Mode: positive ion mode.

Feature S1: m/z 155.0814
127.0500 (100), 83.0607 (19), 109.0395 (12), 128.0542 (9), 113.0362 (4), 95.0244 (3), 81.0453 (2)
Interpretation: Ion C7H11N2O2+, likely [M+H]+ of C7H10N2O2; structure open. (p = 0.97). RT 37 s.
Structure candidates for C7H10N2O2 [M+H]+, most likely first: ethyl 5-methyl-1H-pyrazole-3-carboxylate, CCOC(=O)c1cc(C)[nH]n1: 0.09 | ethyl 1-methylpyrazole-4-carboxylate, CCOC(=O)c1cnn(C)c1: 0.06 | something else: 0.85
Assigned peaks: 83.0607: C4H7N2+ (C3H4O2 lost) | 109.0395: C5H5N2O+ (C2H6O lost) | 127.0500: C5H7N2O2+ (C2H4 lost)

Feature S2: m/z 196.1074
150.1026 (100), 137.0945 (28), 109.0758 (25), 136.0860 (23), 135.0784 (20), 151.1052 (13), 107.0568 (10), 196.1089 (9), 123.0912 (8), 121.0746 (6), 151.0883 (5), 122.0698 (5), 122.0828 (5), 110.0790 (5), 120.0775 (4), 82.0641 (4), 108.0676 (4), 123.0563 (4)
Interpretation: Ion C9H14N3O2+, likely [M+H]+ of C9H13N3O2; structure open. Likely class: Carboxylic acids and derivatives. (p = 0.97). RT 53 s.
Assigned peaks: 82.0641: C5H8N+ | 109.0758: C6H9N2+ (C3H5NO2 lost) | 120.0775: C3H10N3O2+ (C6H4 lost) | 123.0912: C7H11N2+ (C2H3NO2 lost) | 135.0784: C7H9N3+• | 136.0860: C7H10N3+ (C2H4O2 lost) | 137.0945: C7H11N3+• | 150.1026: C8H12N3+ (CH2O2 lost) | 196.1089: precursor

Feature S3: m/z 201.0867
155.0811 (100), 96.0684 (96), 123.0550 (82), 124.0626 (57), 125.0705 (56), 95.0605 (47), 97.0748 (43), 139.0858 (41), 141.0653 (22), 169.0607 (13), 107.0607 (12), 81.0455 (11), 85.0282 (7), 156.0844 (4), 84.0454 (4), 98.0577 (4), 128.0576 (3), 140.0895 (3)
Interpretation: Ion C8H13N2O4+, likely [M+H]+ of C8H12N2O4; structure open. (p = 0.83). RT 17 s.
Assigned peaks: 81.0455: C4H5N2+ | 85.0282: C4H5O2+ | 95.0605: C5H7N2+ | 107.0607: C6H7N2+ (C2H6O4 lost) | 123.0550: C6H7N2O+ (C2H6O3 lost) | 124.0626: C6H8N2O+• | 125.0705: C6H9N2O+ (C2H4O3 lost) | 139.0858: C7H11N2O+ (CH2O3 lost) | 141.0653: C6H9N2O2+ (C2H4O2 lost) | 155.0811: C7H11N2O2+ (CH2O2 lost) | 169.0607: C7H9N2O3+ (CH4O lost)

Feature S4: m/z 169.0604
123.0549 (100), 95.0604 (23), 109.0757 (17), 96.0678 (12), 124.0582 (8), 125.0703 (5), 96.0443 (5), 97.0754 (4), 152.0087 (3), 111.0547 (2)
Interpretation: Ion C7H9N2O3+, likely [M+H]+ of C7H8N2O3; structure open. Likely class: Azoles. (p = 0.93). RT 19 s.
Structure candidates for C7H8N2O3 [M+H]+, most likely first: 3-(1-methylimidazol-4-yl)-2-oxopropanoic acid, Cn1cnc(CC(=O)C(=O)O)c1: 0.16 | something else: 0.84
Assigned peaks: 95.0604: C5H7N2+ (C2H2O3 lost) | 96.0443: C5H6NO+ (C2H3NO2 lost) | 123.0549: C6H7N2O+ (CH2O2 lost) | 125.0703: C6H9N2O+ (CO2 lost)

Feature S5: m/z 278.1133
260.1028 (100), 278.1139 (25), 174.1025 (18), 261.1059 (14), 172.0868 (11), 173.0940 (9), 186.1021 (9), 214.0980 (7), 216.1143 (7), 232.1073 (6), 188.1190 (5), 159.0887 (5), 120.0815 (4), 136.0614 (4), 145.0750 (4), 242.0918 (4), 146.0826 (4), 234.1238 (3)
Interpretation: Ion C13H16N3O4+, likely [M+H]+ of C13H15N3O4; structure open. (p = 0.87). RT 58 s.
Assigned peaks: 120.0815: C8H10N+ | 172.0868: C10H10N3+ | 174.1025: C10H12N3+ | 186.1021: C11H12N3+ (C2H4O4 lost) | 188.1190: C11H14N3+ (C2H2O4 lost) | 214.0980: C12H12N3O+ (CH2O2 + H2O lost) | 232.1073: C12H14N3O2+ (CH2O2 lost) | 260.1028: C13H14N3O3+ (H2O lost) | 278.1139: precursor

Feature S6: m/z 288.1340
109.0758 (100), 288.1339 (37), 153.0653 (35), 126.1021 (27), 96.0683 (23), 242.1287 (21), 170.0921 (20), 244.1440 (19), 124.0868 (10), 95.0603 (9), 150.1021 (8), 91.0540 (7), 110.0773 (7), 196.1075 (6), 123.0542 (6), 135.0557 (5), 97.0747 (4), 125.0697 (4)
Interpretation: Ion formula C15H18N3O3+; adduct and structure open. Likely class: Carboxylic acids and derivatives. (p = 1.00). RT 48 s.
Assigned peaks: 91.0540: C7H7+ | 95.0603: C5H7N2+ | 109.0758: C6H9N2+ | 123.0542: C6H7N2O+ | 124.0868: C6H10N3+ | 126.1021: C6H12N3+ | 135.0557: C7H7N2O+ | 150.1021: C8H12N3+ | 153.0653: C7H9N2O2+ | 170.0921: C7H12N3O2+ | 196.1075: C9H14N3O2+ (C6H4O lost) | 242.1287: C14H16N3O+ (CH2O2 lost) | 244.1440: C14H18N3O+ (CO2 lost) | 288.1339: precursor

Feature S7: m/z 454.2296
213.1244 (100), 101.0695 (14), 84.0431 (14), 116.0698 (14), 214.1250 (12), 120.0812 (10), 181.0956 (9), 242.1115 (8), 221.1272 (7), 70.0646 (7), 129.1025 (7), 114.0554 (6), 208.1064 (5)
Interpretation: Ion formula C20H32N5O7+; adduct and structure open. Likely class: Polypeptides. (p = 0.98). RT 98 s.
Assigned peaks: 70.0646: C4H8N+ | 114.0554: C5H8NO2+ | 116.0698: C5H10NO2+ | 120.0812: C8H10N+ | 129.1025: C6H13N2O+ | 213.1244: C10H17N2O3+ | 221.1272: C12H17N2O2+

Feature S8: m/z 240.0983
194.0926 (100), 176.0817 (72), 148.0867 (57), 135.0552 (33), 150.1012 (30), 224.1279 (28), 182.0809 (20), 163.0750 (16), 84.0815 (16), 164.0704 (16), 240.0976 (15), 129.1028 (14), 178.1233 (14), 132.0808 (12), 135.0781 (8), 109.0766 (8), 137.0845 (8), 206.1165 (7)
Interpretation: Ion C10H14N3O4+, likely [M+H]+ of C10H13N3O4; structure open. Likely class: Carboxylic acids and derivatives. (p = 0.86). RT 33 s.
Assigned peaks: 84.0815: C5H10N+ | 109.0766: C6H9N2+ | 132.0808: C9H10N+ | 135.0552: C7H7N2O+ | 148.0867: C8H10N3+ (C2H4O4 lost) | 164.0704: C9H10NO2+ (CH4N2O2 lost) | 176.0817: C9H10N3O+ (CH2O2 + H2O lost) | 182.0809: C9H12NO3+ (CH2N2O lost) | 194.0926: C9H12N3O2+ (CH2O2 lost) | 240.0976: precursor

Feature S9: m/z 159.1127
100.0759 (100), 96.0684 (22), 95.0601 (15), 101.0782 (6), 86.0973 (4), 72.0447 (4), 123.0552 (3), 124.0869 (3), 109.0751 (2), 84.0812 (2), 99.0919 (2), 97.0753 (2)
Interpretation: Ion C7H15N2O2+, likely [M+H]+ of C7H14N2O2; structure open. (p = 0.96). RT 22 s.
Structure candidates for C7H14N2O2 [M+H]+, most likely first: N-(3-acetamidopropyl)acetamide, CC(=O)NCCCNC(C)=O: 0.32 | CC(=O)C(=O)NCCCCN (in silico): 0.03 | something else: 0.65
Assigned peaks: 95.0601: C5H7N2+ (C2H8O2 lost) | 100.0759: C5H10NO+ (C2H5NO lost)

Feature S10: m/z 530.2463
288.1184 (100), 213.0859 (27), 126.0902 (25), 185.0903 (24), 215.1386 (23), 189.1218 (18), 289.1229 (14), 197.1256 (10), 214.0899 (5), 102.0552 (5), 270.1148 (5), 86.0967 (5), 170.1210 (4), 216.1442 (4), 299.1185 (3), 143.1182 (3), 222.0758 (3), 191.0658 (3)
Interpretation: Ion C22H36N5O10+, likely [M+H]+ of C22H35N5O10; structure open. Likely class: Polypeptides. (p = 0.97). RT 91 s.
Structure candidates for C22H35N5O10 [M+H]+, most likely first: CCC(C)C(NC(=O)C(N)CCC(=O)O)C(=O)N1CCCC1C(=O)NC(CC(=O)O)C(=O)NCC(=O)O (in silico): 0.09 | CC(C)CC(NC(=O)C(N)CCC(=O)O)C(=O)N1CCCC1C(=O)NC(CC(=O)O)C(=O)NCC(=O)O (in silico): 0.06 | something else: 0.85
Assigned peaks: 86.0967: C5H12N+ | 102.0552: C4H8NO2+ | 185.0903: C6H11N5O2+• | 197.1256: C8H15N5O+• | 213.0859: C9H13N2O4+ | 215.1386: C10H19N2O3+ | 288.1184: C11H18N3O6+

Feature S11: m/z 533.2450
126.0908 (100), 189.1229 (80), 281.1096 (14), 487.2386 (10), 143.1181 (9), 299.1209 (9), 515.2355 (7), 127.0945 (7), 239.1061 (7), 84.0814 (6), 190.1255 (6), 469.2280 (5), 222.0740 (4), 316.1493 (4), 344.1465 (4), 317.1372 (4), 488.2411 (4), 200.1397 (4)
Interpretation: Ion C22H37N4O11+, likely [M+H]+ of C22H36N4O11; structure open. Likely class: Carboxylic acids and derivatives. (p = 0.98). RT 98 s.
Structure candidates for C22H36N4O11 [M+H]+, most likely first: CC(=O)NCCCCC(NC(=O)CC(O)(CC(=O)NC(CCCCNC(C)=O)C(=O)O)C(=O)O)C(=O)O (in silico): 0.18 | something else: 0.82
Assigned peaks: 84.0814: C5H10N+ | 126.0908: C7H12NO+ | 143.1181: C7H15N2O+ | 189.1229: C8H17N2O3+ | 239.1061: C16H15O2+ | 281.1096: C8H17N4O7+ | 316.1493: C13H22N3O6+ | 469.2280: C21H33N4O8+ (CH2O2 + H2O lost) | 487.2386: C21H35N4O9+ (CH2O2 lost) | 515.2355: C22H35N4O10+ (H2O lost)

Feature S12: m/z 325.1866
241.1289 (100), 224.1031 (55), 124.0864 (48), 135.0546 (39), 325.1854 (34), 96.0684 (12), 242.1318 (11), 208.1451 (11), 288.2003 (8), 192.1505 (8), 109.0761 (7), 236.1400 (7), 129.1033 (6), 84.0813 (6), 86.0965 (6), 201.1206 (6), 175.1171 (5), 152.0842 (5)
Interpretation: Ion C15H25N4O4+, likely [M+H]+ of C15H24N4O4; structure open. (p = 0.96). RT 48 s.
Assigned peaks: 84.0813: C5H10N+ | 86.0965: C5H12N+ | 109.0761: C6H9N2+ | 124.0864: C6H10N3+ | 135.0546: C7H7N2O+ | 208.1451: C11H18N3O+ | 224.1031: C10H14N3O3+ | 236.1400: C12H18N3O2+ (C3H7NO2 lost) | 241.1289: C10H17N4O3+ (C5H8O lost) | 325.1854: precursor

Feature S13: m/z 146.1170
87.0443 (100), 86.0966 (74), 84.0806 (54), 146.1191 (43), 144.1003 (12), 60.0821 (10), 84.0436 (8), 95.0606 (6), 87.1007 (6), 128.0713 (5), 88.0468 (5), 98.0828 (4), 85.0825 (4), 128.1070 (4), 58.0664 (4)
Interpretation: Ion formula C7H16NO2+; adduct and structure open. (p = 1.00). RT 15 s.
Assigned peaks: 84.0436: C4H6NO+ (C3H10O lost) | 84.0806: C5H10N+ (C2H6O2 lost) | 86.0966: C5H12N+ (C2H4O2 lost) | 87.0443: C4H7O2+ (C3H9N lost) | 128.1070: C7H14NO+ (H2O lost)

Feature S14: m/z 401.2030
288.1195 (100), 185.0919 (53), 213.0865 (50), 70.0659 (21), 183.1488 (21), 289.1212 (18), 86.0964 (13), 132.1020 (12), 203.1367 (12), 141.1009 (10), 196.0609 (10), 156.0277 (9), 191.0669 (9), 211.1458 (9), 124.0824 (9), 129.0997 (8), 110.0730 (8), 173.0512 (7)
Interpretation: Ion C17H29N4O7+, likely [M+H]+ of C17H28N4O7; structure open. (p = 0.97). RT 49 s.
Assigned peaks: 70.0659: C4H8N+ | 86.0964: C5H12N+ | 132.1020: C6H14NO2+ | 183.1488: C10H19N2O+ | 185.0919: C8H13N2O3+ | 191.0669: C6H11N2O5+ | 196.0609: C9H10NO4+ | 213.0865: C9H13N2O4+ | 288.1195: C11H18N3O6+

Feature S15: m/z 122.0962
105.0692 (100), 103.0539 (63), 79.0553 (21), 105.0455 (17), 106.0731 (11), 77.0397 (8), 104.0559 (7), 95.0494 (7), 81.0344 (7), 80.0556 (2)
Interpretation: No annotation. RT 42 s.

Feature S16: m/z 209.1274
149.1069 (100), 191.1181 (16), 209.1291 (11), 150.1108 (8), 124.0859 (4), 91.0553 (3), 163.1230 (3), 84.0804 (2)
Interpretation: Ion formula C11H17N2O2+; adduct and structure open. (p = 0.99). RT 41 s.
Assigned peaks: 149.1069: C9H13N2+ (C2H4O2 lost) | 191.1181: C11H15N2O+ (H2O lost) | 209.1291: precursor

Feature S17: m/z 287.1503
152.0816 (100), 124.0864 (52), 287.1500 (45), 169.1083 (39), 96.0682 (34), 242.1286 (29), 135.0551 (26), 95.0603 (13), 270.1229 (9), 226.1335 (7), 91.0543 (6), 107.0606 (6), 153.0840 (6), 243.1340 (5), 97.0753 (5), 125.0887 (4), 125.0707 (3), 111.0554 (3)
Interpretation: Best formula C15H18N4O2 as [M+H]+; not identified further. RT 38 s.
Assigned peaks: 91.0543: C7H7+ | 95.0603: C5H7N2+ | 97.0753: C5H9N2+ | 107.0606: C6H7N2+ | 124.0864: C6H10N3+ | 135.0551: C7H7N2O+ | 152.0816: C7H10N3O+ | 169.1083: C7H13N4O+ | 226.1335: C14H16N3+ (CH3NO2 lost) | 242.1286: C14H16N3O+ (CH3NO lost) | 270.1229: C15H16N3O2+ (NH3 lost) | 287.1500: precursor

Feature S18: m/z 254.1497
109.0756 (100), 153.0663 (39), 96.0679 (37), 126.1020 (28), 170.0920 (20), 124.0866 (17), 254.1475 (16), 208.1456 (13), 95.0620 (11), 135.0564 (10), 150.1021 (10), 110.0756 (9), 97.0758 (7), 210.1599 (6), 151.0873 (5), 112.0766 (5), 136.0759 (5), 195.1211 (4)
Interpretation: Ion C12H20N3O3+, likely [M+H]+ of C12H19N3O3; structure open. Likely class: Carboxylic acids and derivatives. (p = 0.96). RT 32 s.
Structure candidates for C12H19N3O3 [M+H]+, most likely first: CCCCC(=O)NC(Cc1cncn1C)C(=O)O (in silico): 0.17 | CC(C)CC(=O)NC(Cc1cncn1C)C(=O)O (in silico): 0.07 | something else: 0.76
Assigned peaks: 97.0758: C5H9N2+ | 109.0756: C6H9N2+ | 124.0866: C6H10N3+ | 126.1020: C6H12N3+ | 136.0759: C8H10NO+ | 150.1021: C8H12N3+ | 151.0873: C8H11N2O+ | 153.0663: C7H9N2O2+ | 170.0920: C7H12N3O2+ (C5H8O lost) | 210.1599: C11H20N3O+ (CO2 lost) | 254.1475: precursor

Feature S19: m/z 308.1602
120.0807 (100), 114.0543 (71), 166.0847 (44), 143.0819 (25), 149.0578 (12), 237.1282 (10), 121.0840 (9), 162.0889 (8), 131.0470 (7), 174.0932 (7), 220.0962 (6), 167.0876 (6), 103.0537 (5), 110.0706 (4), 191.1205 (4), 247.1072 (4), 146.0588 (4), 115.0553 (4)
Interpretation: Ion C15H22N3O4+, likely [M+H]+ of C15H21N3O4; structure open. (p = 0.99). RT 97 s.
Structure candidates for C15H21N3O4 [M+H]+, most likely first: NCCC(=O)NCCC(=O)NC(Cc1ccccc1)C(=O)O (in silico): 0.18 | CC(NC(=O)CCN)C(=O)NC(Cc1ccccc1)C(=O)O (in silico): 0.03 | something else: 0.79
Assigned peaks: 103.0537: C8H7+ | 110.0706: C5H8N3+ | 114.0543: C5H8NO2+ | 120.0807: C8H10N+ | 143.0819: C6H11N2O2+ | 149.0578: C7H7N3O+• | 220.0962: C12H14NO3+ (C3H8N2O lost) | 247.1072: C13H15N2O3+ (C2H7NO lost)

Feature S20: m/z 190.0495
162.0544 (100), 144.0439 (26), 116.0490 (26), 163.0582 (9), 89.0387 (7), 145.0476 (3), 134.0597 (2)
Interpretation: Putatively Kynurenic acid (C10H7NO3, [M+H]+): O=C(O)c1cc(=O)c2ccccc2[nH]1. Class: Organoheterocyclic compounds / Quinolines and derivatives. RT 72 s.
Assigned peaks: 89.0387: C7H5+ | 116.0490: C8H6N+ (C2H2O3 lost) | 134.0597: C8H8NO+ (C2O2 lost) | 144.0439: C9H6NO+ (CH2O2 lost) | 162.0544: C9H8NO2+ (CO lost)

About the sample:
Source given for the study: food metagenome
MS platform: maXis
Preparation in this study: Ethanol-water (19:1) extraction using FoodOmics protocol; sulfadimethoxine internal standard; C18 reverse-phase UHPLC; Bruker maXis Impact HD, ESI positive, MS and MS/MS.
Strain: Empire brand, raised without antibiotics
Method: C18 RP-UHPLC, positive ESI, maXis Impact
Extract: ethanol-water (19:1)
Material: ground meat
Study: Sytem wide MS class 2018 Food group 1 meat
